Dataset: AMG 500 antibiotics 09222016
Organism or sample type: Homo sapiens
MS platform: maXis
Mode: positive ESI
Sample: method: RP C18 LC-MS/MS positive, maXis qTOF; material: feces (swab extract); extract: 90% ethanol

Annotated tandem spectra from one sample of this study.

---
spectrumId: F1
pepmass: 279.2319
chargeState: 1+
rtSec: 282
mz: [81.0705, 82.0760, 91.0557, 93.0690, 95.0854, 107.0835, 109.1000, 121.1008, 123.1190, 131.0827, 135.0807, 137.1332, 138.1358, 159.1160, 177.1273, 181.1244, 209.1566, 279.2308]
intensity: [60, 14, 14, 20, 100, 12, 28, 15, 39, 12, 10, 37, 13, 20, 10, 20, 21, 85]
annotation: ["C6H9+", null, null, "C7H9+", "C7H11+", null, null, "C9H13+", null, null, "C9H11O+", "C10H17+", null, null, "C12H17O+", null, null, "precursor"]
Call: The ion is C18H31O2+. (p = 1.00)

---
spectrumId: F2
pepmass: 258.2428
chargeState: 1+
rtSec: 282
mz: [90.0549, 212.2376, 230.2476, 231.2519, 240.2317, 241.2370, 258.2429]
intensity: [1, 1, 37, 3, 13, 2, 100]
annotation: [null, null, "C14H32NO+ loss of CO", null, "C15H30NO+ loss of H2O", null, "precursor"]
Call: C15H32NO2+; most likely C15H31NO2 as [M+H]+. No structure assigned. (p = 0.95)

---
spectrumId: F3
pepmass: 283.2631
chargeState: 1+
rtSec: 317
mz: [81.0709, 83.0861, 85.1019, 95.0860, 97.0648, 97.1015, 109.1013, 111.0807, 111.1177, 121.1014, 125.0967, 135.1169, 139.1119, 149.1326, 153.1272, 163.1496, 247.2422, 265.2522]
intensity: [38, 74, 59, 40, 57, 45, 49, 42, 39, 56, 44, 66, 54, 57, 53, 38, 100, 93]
annotation: [null, "C6H11+", "C6H13+", "C7H11+", "C6H9O+", "C7H13+", "C8H13+", "C7H11O+", "C8H15+", "C9H13+", "C8H13O+", "C10H15+", "C9H15O+", "C11H17+", "C10H17O+", null, "C18H31+ loss of 2 H2O", "C18H33O+ loss of H2O"]
Call: The ion is C18H35O2+. (p = 1.00)

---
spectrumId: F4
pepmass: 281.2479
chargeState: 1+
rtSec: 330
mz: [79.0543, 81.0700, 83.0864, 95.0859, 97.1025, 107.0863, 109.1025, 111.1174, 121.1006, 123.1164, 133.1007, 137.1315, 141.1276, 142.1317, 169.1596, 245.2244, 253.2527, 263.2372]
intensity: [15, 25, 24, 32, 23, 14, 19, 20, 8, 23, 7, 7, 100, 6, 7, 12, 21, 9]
annotation: ["C6H7+", "C6H9+", "C6H11+", "C7H11+", null, "C8H11+", null, "C8H15+", "C9H13+", "C9H15+", "C10H13+", null, "C9H17O+", null, "C11H21O+", null, "C17H33O+ loss of CO", "C18H31O+ loss of H2O"]
Call: The ion is C18H33O2+. (p = 1.00)

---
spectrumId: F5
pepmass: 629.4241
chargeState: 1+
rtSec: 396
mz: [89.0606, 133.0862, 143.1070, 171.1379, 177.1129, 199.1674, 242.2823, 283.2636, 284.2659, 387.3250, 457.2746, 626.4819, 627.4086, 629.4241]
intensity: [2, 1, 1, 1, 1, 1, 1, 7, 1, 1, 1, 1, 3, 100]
annotation: ["C4H9O2+", "C6H13O3+", "C8H15O2+", "C10H19O2+", "C8H17O4+", null, null, "C18H35O2+", null, null, null, null, null, "precursor"]
Call: C32H62NaO10+; most likely C32H62O10 as [M+Na]+. No structure assigned. Likely class: Fatty Acyls. (p = 0.94).
Candidates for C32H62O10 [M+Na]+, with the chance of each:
- CCCCCCCCCC(=O)OCCOCCOCCOCCOCCOCCOCCOC(=O)CCCCCCC, p=0.49
- CCCCCCCCCC(=O)OCCOCCOCCOCCOCCOCCOCCOC(=O)C(CC)CCCC, p=0.21
- other, p=0.30

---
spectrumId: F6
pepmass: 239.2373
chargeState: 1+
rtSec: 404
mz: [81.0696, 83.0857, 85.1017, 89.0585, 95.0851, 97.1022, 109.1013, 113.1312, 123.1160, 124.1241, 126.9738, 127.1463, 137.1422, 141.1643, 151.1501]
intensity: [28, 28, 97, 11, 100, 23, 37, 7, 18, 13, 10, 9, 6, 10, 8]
annotation: ["C6H9+", "C6H11+", "C6H13+", null, "C7H11+", null, "C8H13+", null, "C9H15+", null, null, null, null, "C10H21+ loss of C6H10O", null]
Call: The ion is C16H31O+. (p = 1.00)

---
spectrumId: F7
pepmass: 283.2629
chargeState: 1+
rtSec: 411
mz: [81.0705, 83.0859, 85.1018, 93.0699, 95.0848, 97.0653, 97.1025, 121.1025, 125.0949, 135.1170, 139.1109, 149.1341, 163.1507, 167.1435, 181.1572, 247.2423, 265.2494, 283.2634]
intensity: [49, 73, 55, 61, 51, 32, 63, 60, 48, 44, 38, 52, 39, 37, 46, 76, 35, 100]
annotation: ["C6H9+", "C6H11+", "C6H13+", "C7H9+", "C7H11+", "C6H9O+", null, null, null, "C10H15+", "C9H15O+", null, null, "C11H19O+", null, "C18H31+ loss of 2 H2O", null, "precursor"]
Call: The ion is C18H35O2+. (p = 1.00)

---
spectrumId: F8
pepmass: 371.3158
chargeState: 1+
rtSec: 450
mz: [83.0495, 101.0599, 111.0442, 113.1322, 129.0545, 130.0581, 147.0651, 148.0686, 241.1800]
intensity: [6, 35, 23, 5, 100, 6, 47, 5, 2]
annotation: [null, "C5H9O2+", "C6H7O2+", null, "C6H9O3+", null, "C6H11O4+", null, "C14H25O3+"]
Call: Tentative: Di(2-ethylhexyl) adipate (C22H42O4, [M+H]+), CCCCC(CC)COC(=O)CCCCC(=O)OCC(CC)CCCC, or a close isomer.

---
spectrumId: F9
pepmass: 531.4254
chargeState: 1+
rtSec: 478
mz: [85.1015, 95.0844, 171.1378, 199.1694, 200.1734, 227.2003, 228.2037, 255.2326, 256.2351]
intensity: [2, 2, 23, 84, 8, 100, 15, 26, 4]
annotation: [null, null, "C10H19O2+", "C12H23O2+", null, "C14H27O2+", null, "C16H31O2+", null]
Call: Ion formula probably C30H59O7+. (p = 0.59).
Candidates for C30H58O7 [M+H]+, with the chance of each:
- CCCCCCCCCCCC(=O)OCCOCCOCCOCCOC(=O)CCCCCCCCC, p=0.48
- other, p=0.52

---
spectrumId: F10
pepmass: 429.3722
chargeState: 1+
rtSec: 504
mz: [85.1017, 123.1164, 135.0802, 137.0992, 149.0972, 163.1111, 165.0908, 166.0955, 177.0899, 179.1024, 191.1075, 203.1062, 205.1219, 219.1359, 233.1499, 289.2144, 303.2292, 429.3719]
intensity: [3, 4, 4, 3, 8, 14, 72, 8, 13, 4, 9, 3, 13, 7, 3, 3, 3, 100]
annotation: ["C6H13+", "C9H15+", "C9H11O+", null, null, "C11H15O+", "C10H13O2+", null, null, null, "C12H15O2+", "C13H15O2+", "C13H17O2+", null, null, null, null, "precursor"]
Call: The ion is C29H49O2+. (p = 0.98).
Candidates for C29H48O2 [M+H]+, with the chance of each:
- Cc1c(C)c2c(c(C)c1O)CCC(C)(C=CCC(C)CCCC(C)CCCC(C)C)O2, p=0.26
- other, p=0.74

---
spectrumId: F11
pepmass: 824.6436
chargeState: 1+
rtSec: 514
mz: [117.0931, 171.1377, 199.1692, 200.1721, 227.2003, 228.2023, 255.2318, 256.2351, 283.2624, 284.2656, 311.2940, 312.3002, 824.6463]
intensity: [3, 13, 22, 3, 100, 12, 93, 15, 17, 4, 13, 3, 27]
annotation: [null, "C10H19O2+", "C12H23O2+", null, "C14H27O2+", null, "C16H31O2+", null, "C18H35O2+", null, "C20H39O2+", null, "precursor"]
Call: C44H90NO12+; most likely C44H86O12 as [M+NH4]+. No structure assigned. Likely class: Glycerolipids. (p = 0.95).
Candidates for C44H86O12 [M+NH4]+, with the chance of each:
- CCCCCCCCCCCCCC(=O)OCCOCCOCCOCCOCCOCCOCCOCCOCCOC(=O)CCCCCCCCCCC (in silico), p=0.21
- other, p=0.79

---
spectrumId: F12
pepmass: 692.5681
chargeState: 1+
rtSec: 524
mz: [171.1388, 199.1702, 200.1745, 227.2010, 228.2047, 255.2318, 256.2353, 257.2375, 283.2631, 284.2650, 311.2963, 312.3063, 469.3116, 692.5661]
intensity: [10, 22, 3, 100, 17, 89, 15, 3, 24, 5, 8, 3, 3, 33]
annotation: ["C10H19O2+", "C12H23O2+", null, "C14H27O2+", null, "C16H31O2+", null, null, "C18H35O2+", null, null, null, null, "precursor"]
Call: C38H78NO9+; most likely C38H74O9 as [M+NH4]+. No structure assigned. (p = 0.92).
Candidates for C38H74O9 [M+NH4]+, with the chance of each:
- CCCCCCCCCCCCCC(=O)OCCOCCOCCOCCOCCOCCOC(=O)CCCCCCCCCCC (in silico), p=0.22
- other, p=0.78

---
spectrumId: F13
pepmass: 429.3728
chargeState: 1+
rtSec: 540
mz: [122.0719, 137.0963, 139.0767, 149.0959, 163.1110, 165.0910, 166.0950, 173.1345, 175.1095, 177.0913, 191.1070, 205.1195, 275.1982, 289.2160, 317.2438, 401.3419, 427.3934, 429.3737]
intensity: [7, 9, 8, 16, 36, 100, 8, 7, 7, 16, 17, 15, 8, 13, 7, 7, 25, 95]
annotation: [null, "C9H13O+", null, "C10H13O+", "C11H15O+", "C10H13O2+", null, null, null, "C11H13O2+", "C12H15O2+", null, null, "C19H29O2+", null, "C27H45O2+ loss of C2H4", null, "precursor"]
Call: The ion is C29H49O2+. (p = 0.99)

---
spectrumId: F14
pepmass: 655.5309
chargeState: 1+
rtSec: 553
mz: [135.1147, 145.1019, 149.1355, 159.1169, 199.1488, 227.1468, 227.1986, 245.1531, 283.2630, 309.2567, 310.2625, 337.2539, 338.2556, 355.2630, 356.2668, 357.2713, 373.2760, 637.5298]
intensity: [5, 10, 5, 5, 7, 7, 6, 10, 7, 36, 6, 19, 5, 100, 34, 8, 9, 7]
annotation: [null, "C11H13+", null, "C12H15+", "C15H19+", null, null, "C16H21O2+", "C18H35O2+", "C23H33+", null, null, null, "C24H35O2+", null, null, null, null]
Call: C42H71O5+; most likely C42H70O5 as [M+H]+. No structure assigned. (p = 0.93).
Candidates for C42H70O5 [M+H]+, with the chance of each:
- 12-keto lithocholic acid-oleic acid, CCCCCCCCC=CCCCCCCCC(=O)OC1CCC2(C)C(CCC3C2CC(=O)C2(C)C(C(C)CCC(=O)O)CCC32)C1 (in silico), p=0.19
- other, p=0.81

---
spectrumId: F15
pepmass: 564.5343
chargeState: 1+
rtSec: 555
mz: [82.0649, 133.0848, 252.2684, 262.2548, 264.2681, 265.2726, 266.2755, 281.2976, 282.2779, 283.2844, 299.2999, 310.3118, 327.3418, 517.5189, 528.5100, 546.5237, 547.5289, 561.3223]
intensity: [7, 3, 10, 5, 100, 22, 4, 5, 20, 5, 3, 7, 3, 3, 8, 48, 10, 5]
annotation: ["C5H8N+", null, "C17H34N+", null, "C18H34N+", null, null, null, null, null, null, null, null, null, null, "C36H68NO2+ loss of H2O", null, null]
Call: Cer 18:1;O2/18:1, C36H69NO3, [M+H]+; ceramide by its class-specific fragments.

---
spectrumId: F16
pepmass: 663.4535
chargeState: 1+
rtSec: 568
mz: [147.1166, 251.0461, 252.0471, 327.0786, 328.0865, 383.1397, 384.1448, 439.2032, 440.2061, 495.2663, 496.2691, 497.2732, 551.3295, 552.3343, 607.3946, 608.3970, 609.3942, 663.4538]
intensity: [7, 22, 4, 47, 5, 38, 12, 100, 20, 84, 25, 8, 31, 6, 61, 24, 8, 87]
annotation: [null, null, null, "C18H16O4P+", null, "C22H24O4P+", null, "C26H32O4P+", null, "C30H40O4P+", null, null, "C34H48O4P+", null, null, null, null, "precursor"]
Call: [M+H]+ of Tris(2,4-di-tert-butylphenyl)phosphate (C42H63O4P); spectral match. CC(C)(C)c1ccc(OP(=O)(Oc2ccc(C(C)(C)C)cc2C(C)(C)C)Oc2ccc(C(C)(C)C)cc2C(C)(C)C)c(C(C)(C)C)c1

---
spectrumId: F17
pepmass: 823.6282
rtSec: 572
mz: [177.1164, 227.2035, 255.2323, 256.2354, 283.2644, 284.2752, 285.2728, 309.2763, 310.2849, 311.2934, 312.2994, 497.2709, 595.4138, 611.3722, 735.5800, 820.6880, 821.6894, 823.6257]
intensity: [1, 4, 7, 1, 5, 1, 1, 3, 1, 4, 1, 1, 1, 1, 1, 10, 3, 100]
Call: Unassigned.

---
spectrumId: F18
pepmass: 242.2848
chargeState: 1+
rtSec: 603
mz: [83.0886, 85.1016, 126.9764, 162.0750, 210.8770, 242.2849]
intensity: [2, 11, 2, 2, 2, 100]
annotation: [null, "C6H13+", null, null, null, "precursor"]
Call: The ion is C16H36N+. (p = 0.92)

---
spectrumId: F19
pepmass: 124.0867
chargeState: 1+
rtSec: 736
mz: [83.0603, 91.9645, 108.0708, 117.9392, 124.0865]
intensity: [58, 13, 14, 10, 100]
annotation: ["C4H7N2+ loss of C2H3N", null, null, null, "precursor"]
Call: The ion is C6H10N3+. (p = 0.98)
